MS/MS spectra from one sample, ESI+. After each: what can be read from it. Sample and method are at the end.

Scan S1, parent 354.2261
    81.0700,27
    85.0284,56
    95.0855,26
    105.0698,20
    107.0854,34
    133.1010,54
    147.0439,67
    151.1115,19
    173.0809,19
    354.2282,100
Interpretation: Level 3: CAR 12:3;O | C19H31NO5 | [M+H]+. Observed at 225 s.
Peak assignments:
  81.0700 C6H9+
  85.0284 C4H5O2+
  95.0855 C7H11+
  105.0698 C8H9+
  107.0854 C8H11+
  133.1010 C10H13+
  147.0439 C9H7O2+
  151.1115 C10H15O+
  173.0809 C8H13O4+
  354.2282 C19H32NO5+ (precursor)

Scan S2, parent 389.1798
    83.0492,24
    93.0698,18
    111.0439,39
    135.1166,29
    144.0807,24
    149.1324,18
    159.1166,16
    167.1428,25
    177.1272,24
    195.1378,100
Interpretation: Composition C18H29O9+; not identified further. Observed at 225 s.
Peak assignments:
  83.0492 C5H7O+
  93.0698 C7H9+
  111.0439 C6H7O2+
  135.1166 C10H15+
  149.1324 C11H17+
  159.1166 C12H15+
  167.1428 C11H19O+
  177.1272 C12H17O+
  195.1378 C12H19O2+

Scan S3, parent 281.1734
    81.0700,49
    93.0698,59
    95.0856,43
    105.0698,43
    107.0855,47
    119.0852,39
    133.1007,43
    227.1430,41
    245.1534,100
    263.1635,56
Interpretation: Composition C16H25O4+; not identified further. Observed at 226 s.
Candidates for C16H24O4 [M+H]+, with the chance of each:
  18% CC1CCCC=CC2CC(O)CC2C(O)C=CC(=O)O1
  82% not listed
Peak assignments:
  81.0700 C6H9+
  93.0698 C7H9+
  95.0856 C7H11+
  105.0698 C8H9+
  107.0855 C8H11+
  119.0852 C9H11+
  133.1007 C10H13+
  227.1430 C16H19O+ (3 H2O lost)
  245.1534 C16H21O2+ (2 H2O lost)
  263.1635 C16H23O3+ (H2O lost)

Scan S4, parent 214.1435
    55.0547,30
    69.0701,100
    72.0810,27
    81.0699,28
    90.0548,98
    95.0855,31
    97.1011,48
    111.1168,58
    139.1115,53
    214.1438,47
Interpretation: Composition C11H20NO3+; not identified further. Likely class: Carboxylic acids and derivatives. Observed at 226 s.
Peak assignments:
  55.0547 C4H7+
  69.0701 C5H9+
  72.0810 C4H10N+
  81.0699 C6H9+
  90.0548 C3H8NO2+
  95.0855 C7H11+
  97.1011 C7H13+
  111.1168 C8H15+
  139.1115 C9H15O+ (C2H5NO2 lost)
  214.1438 C11H20NO3+ (precursor)

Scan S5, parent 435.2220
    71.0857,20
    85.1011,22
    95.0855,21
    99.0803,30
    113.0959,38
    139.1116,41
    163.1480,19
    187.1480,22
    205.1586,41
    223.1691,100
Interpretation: Ion C20H35O10+, likely [M+H]+ of C20H34O10; structure open. Observed at 227 s.
Peak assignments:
  71.0857 C5H11+
  85.1011 C6H13+
  95.0855 C7H11+
  99.0803 C6H11O+
  113.0959 C7H13O+
  139.1116 C9H15O+
  163.1480 C12H19+
  187.1480 C14H19+
  205.1586 C14H21O+
  223.1691 C14H23O2+

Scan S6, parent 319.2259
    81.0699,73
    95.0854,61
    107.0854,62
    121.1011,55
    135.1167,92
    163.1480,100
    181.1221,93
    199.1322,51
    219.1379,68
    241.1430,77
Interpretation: Composition C20H31O3+; not identified further. Observed at 227 s.
Peak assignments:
  81.0699 C6H9+
  95.0854 C7H11+
  107.0854 C8H11+
  121.1011 C9H13+
  135.1167 C10H15+
  163.1480 C12H19+
  181.1221 C11H17O2+
  199.1322 C11H19O3+
  219.1379 C14H19O2+

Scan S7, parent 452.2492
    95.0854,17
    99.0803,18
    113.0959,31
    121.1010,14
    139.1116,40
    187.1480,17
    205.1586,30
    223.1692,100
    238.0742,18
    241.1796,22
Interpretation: Ion C20H38NO10+, likely [M+NH4]+ of C20H34O10; structure open. Observed at 228 s.
Peak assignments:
  95.0854 C7H11+
  99.0803 C6H11O+
  113.0959 C7H13O+
  121.1010 C9H13+
  139.1116 C9H15O+
  187.1480 C14H19+
  205.1586 C14H21O+
  223.1692 C14H23O2+
  241.1796 C14H25O3+

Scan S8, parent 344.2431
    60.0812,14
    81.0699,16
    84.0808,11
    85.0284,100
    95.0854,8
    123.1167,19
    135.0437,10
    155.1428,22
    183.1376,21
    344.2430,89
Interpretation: CAR 11:1;O, C18H33NO5, [M+H]+; acylcarnitine by its class-specific fragments. Only the carbons, unsaturation and extra oxygens of the chain are known. Observed at 228 s.
Peak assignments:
  60.0812 C3H10N+
  81.0699 C6H9+
  84.0808 C5H10N+
  85.0284 C4H5O2+
  95.0854 C7H11+
  123.1167 C9H15+
  135.0437 C8H7O2+
  155.1428 C10H19O+
  183.1376 C11H19O2+
  344.2430 C18H34NO5+ (precursor)

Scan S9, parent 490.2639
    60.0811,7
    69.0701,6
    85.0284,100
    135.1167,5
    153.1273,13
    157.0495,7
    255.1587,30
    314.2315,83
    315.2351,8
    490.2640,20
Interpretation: Composition C23H40NO10+; not identified further. Observed at 229 s.
Peak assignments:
  60.0811 C3H10N+
  69.0701 C5H9+
  85.0284 C4H5O2+
  135.1167 C10H15+
  153.1273 C10H17O+
  157.0495 C7H9O4+
  255.1587 C14H23O4+
  314.2315 C17H32NO4+
  490.2640 C23H40NO10+ (precursor)

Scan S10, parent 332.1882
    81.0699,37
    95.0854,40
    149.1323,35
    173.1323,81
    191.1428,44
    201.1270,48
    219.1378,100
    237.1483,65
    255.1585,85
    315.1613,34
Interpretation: Composition C16H30NO4S+; not identified further. Observed at 229 s.
Peak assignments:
  81.0699 C6H9+
  95.0854 C7H11+
  149.1323 C11H17+
  173.1323 C13H17+
  191.1428 C13H19O+
  201.1270 C14H17O+
  219.1378 C14H19O2+
  237.1483 C14H21O3+ (C2H9NOS lost)
  255.1585 C14H23O4+ (C2H7NS lost)
  315.1613 C16H27O4S+ (NH3 lost)

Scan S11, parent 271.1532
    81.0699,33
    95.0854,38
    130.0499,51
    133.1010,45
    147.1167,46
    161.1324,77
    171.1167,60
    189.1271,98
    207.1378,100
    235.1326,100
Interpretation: Composition C14H23O5+; not identified further. Observed at 229 s.
Peak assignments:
  81.0699 C6H9+
  95.0854 C7H11+
  133.1010 C10H13+
  147.1167 C11H15+
  161.1324 C12H17+
  171.1167 C13H15+
  189.1271 C13H17O+ (CH6O4 lost)
  207.1378 C13H19O2+ (CH2O2 + H2O lost)
  235.1326 C14H19O3+ (2 H2O lost)

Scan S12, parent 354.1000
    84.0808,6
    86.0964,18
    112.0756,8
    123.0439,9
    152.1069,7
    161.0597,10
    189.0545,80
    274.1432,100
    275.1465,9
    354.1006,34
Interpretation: Ion C16H20NO6S+, likely [M+H]+ of C16H19NO6S; structure open. Observed at 230 s.
Candidates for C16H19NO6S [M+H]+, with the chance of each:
  8% O=C(C=CC=Cc1ccc(O)c(OS(=O)(=O)O)c1)N1CCCCC1 (in silico)
  7% O=C(C=CC=Cc1ccc(OS(=O)(=O)O)c(O)c1)N1CCCCC1 (in silico)
  85% not listed
Peak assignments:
  84.0808 C5H10N+
  86.0964 C5H12N+
  112.0756 C6H10NO+
  123.0439 C7H7O2+
  152.1069 C9H14NO+
  161.0597 C10H9O2+
  189.0545 C11H9O3+
  274.1432 C16H20NO3+ (SO3 lost)
  354.1006 C16H20NO6S+ (precursor)

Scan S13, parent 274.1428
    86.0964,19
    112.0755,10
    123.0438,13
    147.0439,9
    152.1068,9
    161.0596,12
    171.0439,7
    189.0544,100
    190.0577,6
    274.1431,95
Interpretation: Composition C16H20NO3+; not identified further. Likely class: Piperidines. Observed at 230 s.
Peak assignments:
  86.0964 C5H12N+
  112.0755 C6H10NO+
  123.0438 C7H7O2+
  147.0439 C9H7O2+
  152.1068 C9H14NO+
  161.0596 C10H9O2+
  171.0439 C11H7O2+
  189.0544 C11H9O3+ (C5H11N lost)
  274.1431 C16H20NO3+ (precursor)

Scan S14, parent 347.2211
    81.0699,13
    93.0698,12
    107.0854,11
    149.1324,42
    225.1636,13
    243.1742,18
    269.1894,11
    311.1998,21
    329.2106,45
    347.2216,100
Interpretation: Composition C21H31O4+; not identified further. Likely class: Steroids and steroid derivatives. Observed at 231 s.
Peak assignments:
  81.0699 C6H9+
  93.0698 C7H9+
  107.0854 C8H11+
  149.1324 C11H17+
  225.1636 C17H21+
  243.1742 C17H23O+
  269.1894 C19H25O+ (C2H6O3 lost)
  311.1998 C21H27O2+ (2 H2O lost)
  329.2106 C21H29O3+ (H2O lost)
  347.2216 C21H31O4+ (precursor)

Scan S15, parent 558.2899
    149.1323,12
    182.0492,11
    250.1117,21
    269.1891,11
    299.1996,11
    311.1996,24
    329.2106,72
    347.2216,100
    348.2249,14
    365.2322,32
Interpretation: Ion C27H44NO11+, likely [M+NH4]+ of C27H40O11; structure open. Likely class: Steroids and steroid derivatives. Observed at 231 s.
Candidates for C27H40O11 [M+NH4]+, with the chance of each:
  30% CC12CCC(OC3OC(C(=O)O)C(O)C(O)C3O)CC1CCC1C2C(=O)CC2(C)C1CCC2(O)C(=O)CO
  19% CC12CCC(O)CC1CCC1C2C(=O)CC2(C)C1CCC2(O)C(=O)COC1OC(C(=O)O)C(O)C(O)C1O
  51% not listed
Peak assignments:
  149.1323 C11H17+
  269.1891 C19H25O+
  299.1996 C20H27O2+
  329.2106 C21H29O3+
  347.2216 C21H31O4+
  365.2322 C21H33O5+

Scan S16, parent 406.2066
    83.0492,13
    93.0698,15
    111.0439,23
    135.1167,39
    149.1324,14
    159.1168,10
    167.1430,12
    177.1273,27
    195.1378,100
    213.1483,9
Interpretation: Ion C18H32NO9+, likely [M+NH4]+ of C18H28O9; structure open. Observed at 231 s.
Peak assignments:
  83.0492 C5H7O+
  93.0698 C7H9+
  111.0439 C6H7O2+
  135.1167 C10H15+
  149.1324 C11H17+
  159.1168 C12H15+
  167.1430 C11H19O+
  177.1273 C12H17O+
  195.1378 C12H19O2+
  213.1483 C12H21O3+

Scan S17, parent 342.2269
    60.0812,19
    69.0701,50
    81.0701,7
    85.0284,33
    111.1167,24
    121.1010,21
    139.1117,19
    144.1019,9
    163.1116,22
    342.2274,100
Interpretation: CAR 11:2;O, C18H31NO5, [M+H]+; acylcarnitine by its class-specific fragments. Observed at 231 s.
Peak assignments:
  60.0812 C3H10N+
  69.0701 C5H9+
  81.0701 C6H9+
  85.0284 C4H5O2+
  111.1167 C8H15+
  121.1010 C9H13+
  139.1117 C9H15O+
  144.1019 C7H14NO2+
  163.1116 C11H15O+
  342.2274 C18H32NO5+ (precursor)

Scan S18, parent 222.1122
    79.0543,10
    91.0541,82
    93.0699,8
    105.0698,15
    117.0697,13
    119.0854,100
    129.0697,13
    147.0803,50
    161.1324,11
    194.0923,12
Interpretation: Composition C12H16NO3+; not identified further. Likely class: Carboxylic acids and derivatives. Observed at 233 s.
Peak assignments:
  79.0543 C6H7+
  91.0541 C7H7+
  93.0699 C7H9+
  105.0698 C8H9+
  117.0697 C9H9+
  119.0854 C9H11+
  129.0697 C10H9+ (C2H7NO3 lost)
  147.0803 C10H11O+ (C2H5NO2 lost)

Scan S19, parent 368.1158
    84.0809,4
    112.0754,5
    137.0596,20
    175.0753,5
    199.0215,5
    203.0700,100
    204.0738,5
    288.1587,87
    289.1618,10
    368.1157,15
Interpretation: Ion C17H22NO6S+, likely [M+H]+ of C17H21NO6S; structure open. Observed at 233 s.
Candidates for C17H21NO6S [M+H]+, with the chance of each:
  21% COc1cc(C=CC=CC(=O)N2CCCCC2)ccc1OS(=O)(=O)O (in silico)
  79% not listed
Peak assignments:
  84.0809 C5H10N+
  112.0754 C6H10NO+
  137.0596 C8H9O2+
  175.0753 C11H11O2+
  199.0215 C12H7OS+
  203.0700 C12H11O3+
  288.1587 C17H22NO3+ (SO3 lost)
  368.1157 C17H22NO6S+ (precursor)

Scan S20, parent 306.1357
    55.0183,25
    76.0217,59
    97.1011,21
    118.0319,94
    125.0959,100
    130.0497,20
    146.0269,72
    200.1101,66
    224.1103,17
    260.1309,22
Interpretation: Ion C13H24NO5S+, likely [M+H]+ of C13H23NO5S; structure open. Likely class: Carboxylic acids and derivatives. Observed at 234 s.
Peak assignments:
  55.0183 C3H3O+
  76.0217 C2H6NS+
  97.1011 C7H13+
  118.0319 C4H8NOS+
  125.0959 C8H13O+
  130.0497 C5H8NO3+
  146.0269 C5H8NO2S+
  200.1101 C10H18NOS+
  224.1103 C12H18NOS+ (CH6O4 lost)
  260.1309 C12H22NO3S+ (CH2O2 lost)

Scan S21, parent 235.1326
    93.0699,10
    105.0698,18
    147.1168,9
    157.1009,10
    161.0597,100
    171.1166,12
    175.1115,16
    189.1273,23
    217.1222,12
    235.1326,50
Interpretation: Composition C14H19O3+; not identified further. Observed at 234 s.
Peak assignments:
  93.0699 C7H9+
  105.0698 C8H9+
  147.1168 C11H15+ (C3H4O3 lost)
  157.1009 C12H13+ (C2H6O3 lost)
  161.0597 C10H9O2+ (C4H10O lost)
  171.1166 C13H15+ (CH2O2 + H2O lost)
  175.1115 C12H15O+ (C2H4O2 lost)
  189.1273 C13H17O+ (CH2O2 lost)
  217.1222 C14H17O2+ (H2O lost)
  235.1326 C14H19O3+ (precursor)

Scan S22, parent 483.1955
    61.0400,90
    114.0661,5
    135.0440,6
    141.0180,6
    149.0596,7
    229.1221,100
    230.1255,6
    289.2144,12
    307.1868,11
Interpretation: Unassigned. Observed at 236 s.

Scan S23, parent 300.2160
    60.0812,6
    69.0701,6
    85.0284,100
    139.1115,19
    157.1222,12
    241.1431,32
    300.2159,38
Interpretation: [M+H]+ of CAR 9:1, C16H29NO4 (rule-based lipid annotation). Observed at 236 s.
Peak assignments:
  60.0812 C3H10N+
  69.0701 C5H9+
  85.0284 C4H5O2+
  139.1115 C9H15O+
  157.1222 C9H17O2+
  241.1431 C13H21O4+ (C3H9N lost)
  300.2159 C16H30NO4+ (precursor)

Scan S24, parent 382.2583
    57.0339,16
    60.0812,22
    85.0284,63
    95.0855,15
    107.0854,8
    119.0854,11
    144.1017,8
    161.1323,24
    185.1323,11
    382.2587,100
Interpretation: acylcarnitine; CAR 14:3;O; C21H35NO5; [M+H]+. Observed at 236 s.
Peak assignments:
  57.0339 C3H5O+
  60.0812 C3H10N+
  85.0284 C4H5O2+
  95.0855 C7H11+
  107.0854 C8H11+
  119.0854 C9H11+
  144.1017 C7H14NO2+
  161.1323 C12H17+
  185.1323 C14H17+
  382.2587 C21H36NO5+ (precursor)

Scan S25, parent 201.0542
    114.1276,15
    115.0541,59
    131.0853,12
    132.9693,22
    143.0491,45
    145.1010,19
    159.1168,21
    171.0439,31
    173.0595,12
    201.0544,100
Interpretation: Composition C12H9O3+; not identified further. Observed at 236 s.
Candidates, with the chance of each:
  30% Piperic Acid, O=C(O)C=CC=Cc1ccc2c(c1)OCO2 as [M+H-H2O]+
  6% 4-(1,3-benzodioxol-5-ylmethylidene)cyclobut-2-en-1-one, O=C1C=CC1=Cc1ccc2c(c1)OCO2 as [M+H]+
  64% not listed
Peak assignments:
  115.0541 C9H7+ (C3H2O3 lost)
  143.0491 C10H7O+ (C2H2O2 lost)
  171.0439 C11H7O2+ (CH2O lost)
  173.0595 C11H9O2+ (CO lost)
  201.0544 C12H9O3+ (precursor)

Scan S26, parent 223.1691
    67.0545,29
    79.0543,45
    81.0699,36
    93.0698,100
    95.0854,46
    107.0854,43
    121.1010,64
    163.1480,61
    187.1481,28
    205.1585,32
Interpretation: Composition C14H23O2+; not identified further. Observed at 237 s.
Peak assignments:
  67.0545 C5H7+
  79.0543 C6H7+
  81.0699 C6H9+
  93.0698 C7H9+
  95.0854 C7H11+
  107.0854 C8H11+
  121.1010 C9H13+
  163.1480 C12H19+ (C2H4O2 lost)
  187.1481 C14H19+ (2 H2O lost)
  205.1585 C14H21O+ (H2O lost)

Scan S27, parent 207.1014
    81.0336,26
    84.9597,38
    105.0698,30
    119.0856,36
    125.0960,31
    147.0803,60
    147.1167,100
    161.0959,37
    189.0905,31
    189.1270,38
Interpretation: Composition C12H15O3+; not identified further. Observed at 238 s.
Peak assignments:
  81.0336 C5H5O+
  105.0698 C8H9+
  119.0856 C9H11+ (C3H4O3 lost)
  125.0960 C8H13O+ (C4H2O2 lost)
  147.0803 C10H11O+ (C2H4O2 lost)
  161.0959 C11H13O+ (CH2O2 lost)
  189.0905 C12H13O2+ (H2O lost)

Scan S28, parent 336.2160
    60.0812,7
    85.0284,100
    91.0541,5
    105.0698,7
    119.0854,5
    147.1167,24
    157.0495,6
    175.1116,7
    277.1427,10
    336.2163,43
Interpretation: Composition C19H30NO4+; not identified further. Likely class: Fatty Acyls. Observed at 238 s.
Peak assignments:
  60.0812 C3H10N+
  85.0284 C4H5O2+
  91.0541 C7H7+
  105.0698 C8H9+
  119.0854 C9H11+
  147.1167 C11H15+
  157.0495 C7H9O4+
  175.1116 C12H15O+
  277.1427 C16H21O4+ (C3H9N lost)
  336.2163 C19H30NO4+ (precursor)

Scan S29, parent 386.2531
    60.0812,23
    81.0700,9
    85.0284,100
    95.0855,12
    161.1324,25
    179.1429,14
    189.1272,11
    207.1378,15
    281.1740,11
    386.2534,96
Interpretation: Fragments are those of a acylcarnitine. Mass fits CAR 13:2;O2, C20H35NO6, as [M+H]+. Observed at 238 s.
Peak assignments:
  60.0812 C3H10N+
  81.0700 C6H9+
  85.0284 C4H5O2+
  95.0855 C7H11+
  161.1324 C12H17+
  179.1429 C12H19O+
  189.1272 C13H17O+
  207.1378 C13H19O2+
  281.1740 C16H25O4+
  386.2534 C20H36NO6+ (precursor)

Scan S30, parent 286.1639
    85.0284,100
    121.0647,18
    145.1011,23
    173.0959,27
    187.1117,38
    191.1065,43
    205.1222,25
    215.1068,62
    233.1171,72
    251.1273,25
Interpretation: [M+H]+ of CAR 7:2;O, C14H23NO5 (rule-based lipid annotation). The places of the oxygens and of any double bond are not determined. Observed at 239 s.
Peak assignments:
  85.0284 C4H5O2+
  121.0647 C8H9O+
  145.1011 C11H13+
  173.0959 C12H13O+
  187.1117 C13H15O+ (CH9NO4 lost)
  191.1065 C12H15O2+ (C2H9NO3 lost)
  205.1222 C13H17O2+ (CH7NO3 lost)
  215.1068 C14H15O2+ (H9NO3 lost)
  233.1171 C14H17O3+ (2 H2O + NH3 lost)
  251.1273 C14H19O4+ (H2O + NH3 lost)

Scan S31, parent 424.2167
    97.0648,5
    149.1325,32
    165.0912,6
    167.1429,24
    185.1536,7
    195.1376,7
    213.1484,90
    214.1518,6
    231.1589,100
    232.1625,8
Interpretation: Ion C18H34NO10+, likely [M+NH4]+ of C18H30O10; structure open. Observed at 239 s.
Peak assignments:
  97.0648 C6H9O+
  149.1325 C11H17+
  165.0912 C10H13O2+
  167.1429 C11H19O+
  185.1536 C11H21O2+
  195.1376 C12H19O2+
  213.1484 C12H21O3+
  231.1589 C12H23O4+

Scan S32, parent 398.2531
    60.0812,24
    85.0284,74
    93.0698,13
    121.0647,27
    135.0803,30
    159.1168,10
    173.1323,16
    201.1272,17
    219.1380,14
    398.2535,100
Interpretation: acylcarnitine; CAR 14:3;O2; C21H35NO6; [M+H]+. Observed at 239 s.
Peak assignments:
  60.0812 C3H10N+
  85.0284 C4H5O2+
  93.0698 C7H9+
  121.0647 C8H9O+
  135.0803 C9H11O+
  159.1168 C12H15+
  173.1323 C13H17+
  201.1272 C14H17O+
  219.1380 C14H19O2+
  398.2535 C21H36NO6+ (precursor)

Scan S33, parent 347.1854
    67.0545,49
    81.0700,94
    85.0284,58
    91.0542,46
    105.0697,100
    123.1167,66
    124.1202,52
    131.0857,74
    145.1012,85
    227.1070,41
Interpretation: Precursor ion composition C20H27O5+; no structure assigned. Observed at 239 s.
Peak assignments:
  67.0545 C5H7+
  81.0700 C6H9+
  85.0284 C4H5O2+
  91.0542 C7H7+
  105.0697 C8H9+
  123.1167 C9H15+
  131.0857 C10H11+
  145.1012 C11H13+
  227.1070 C15H15O2+

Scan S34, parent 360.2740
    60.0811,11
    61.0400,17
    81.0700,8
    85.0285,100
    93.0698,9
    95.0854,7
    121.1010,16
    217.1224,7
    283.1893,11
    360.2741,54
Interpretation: Lipid: CAR 12:0;O (C19H37NO5, [M+H]+). Observed at 240 s.
Peak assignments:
  60.0811 C3H10N+
  81.0700 C6H9+
  85.0285 C4H5O2+
  93.0698 C7H9+
  95.0854 C7H11+
  121.1010 C9H13+
  283.1893 C16H27O4+ (C3H11NO lost)
  360.2741 C19H38NO5+ (precursor)

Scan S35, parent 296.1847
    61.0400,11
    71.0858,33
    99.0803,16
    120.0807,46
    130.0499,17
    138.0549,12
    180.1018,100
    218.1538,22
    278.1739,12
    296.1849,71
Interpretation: Tentative composition C16H26NO4+. Another ion of the same compound would help confirm this. Observed at 240 s.
Peak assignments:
  71.0858 C5H11+
  99.0803 C6H11O+
  120.0807 C8H10N+
  130.0499 C5H8NO3+
  138.0549 C7H8NO2+
  180.1018 C10H14NO2+
  218.1538 C14H20NO+ (C2H6O3 lost)
  278.1739 C16H24NO3+ (H2O lost)
  296.1849 C16H26NO4+ (precursor)

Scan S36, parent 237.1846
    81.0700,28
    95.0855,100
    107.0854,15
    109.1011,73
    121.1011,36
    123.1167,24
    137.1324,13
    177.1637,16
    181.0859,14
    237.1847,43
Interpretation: Composition C15H25O2+; not identified further. Observed at 240 s.
Peak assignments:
  81.0700 C6H9+
  95.0855 C7H11+
  107.0854 C8H11+
  109.1011 C8H13+
  121.1011 C9H13+
  123.1167 C9H15+
  137.1324 C10H17+
  177.1637 C13H21+ (C2H4O2 lost)
  237.1847 C15H25O2+ (precursor)

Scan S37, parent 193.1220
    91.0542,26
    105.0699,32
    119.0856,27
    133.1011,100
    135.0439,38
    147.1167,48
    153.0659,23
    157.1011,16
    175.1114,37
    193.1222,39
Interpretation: Composition C12H17O2+; not identified further. Observed at 241 s.
Peak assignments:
  91.0542 C7H7+
  105.0699 C8H9+ (C4H8O2 lost)
  119.0856 C9H11+ (C3H6O2 lost)
  133.1011 C10H13+ (C2H4O2 lost)
  135.0439 C8H7O2+ (C4H10 lost)
  147.1167 C11H15+ (CH2O2 lost)
  157.1011 C12H13+ (2 H2O lost)
  175.1114 C12H15O+ (H2O lost)
  193.1222 C12H17O2+ (precursor)

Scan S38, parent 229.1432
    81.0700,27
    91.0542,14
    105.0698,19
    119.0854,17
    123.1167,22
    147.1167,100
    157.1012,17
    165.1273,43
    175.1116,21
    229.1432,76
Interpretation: FA 12:2;O2, C12H20O4, [M+H]+ (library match). Observed at 241 s.
Peak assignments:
  81.0700 C6H9+
  91.0542 C7H7+
  105.0698 C8H9+
  119.0854 C9H11+
  123.1167 C9H15+
  147.1167 C11H15+ (CH6O4 lost)
  157.1012 C12H13+ (H8O4 lost)
  165.1273 C11H17O+ (CH2O2 + H2O lost)
  175.1116 C12H15O+ (3 H2O lost)
  229.1432 C12H21O4+ (precursor)

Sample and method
Species: Homo sapiens
Mass spectrometer: Q Exactive
Study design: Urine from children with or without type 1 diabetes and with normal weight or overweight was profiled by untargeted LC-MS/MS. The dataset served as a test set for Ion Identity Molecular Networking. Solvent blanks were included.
Clinical group: type 1 diabetes, overweight
Method: C18 RP-UHPLC, positive mode, Q Exactive
Material: urine
Study: IIN - Seed Urine Data
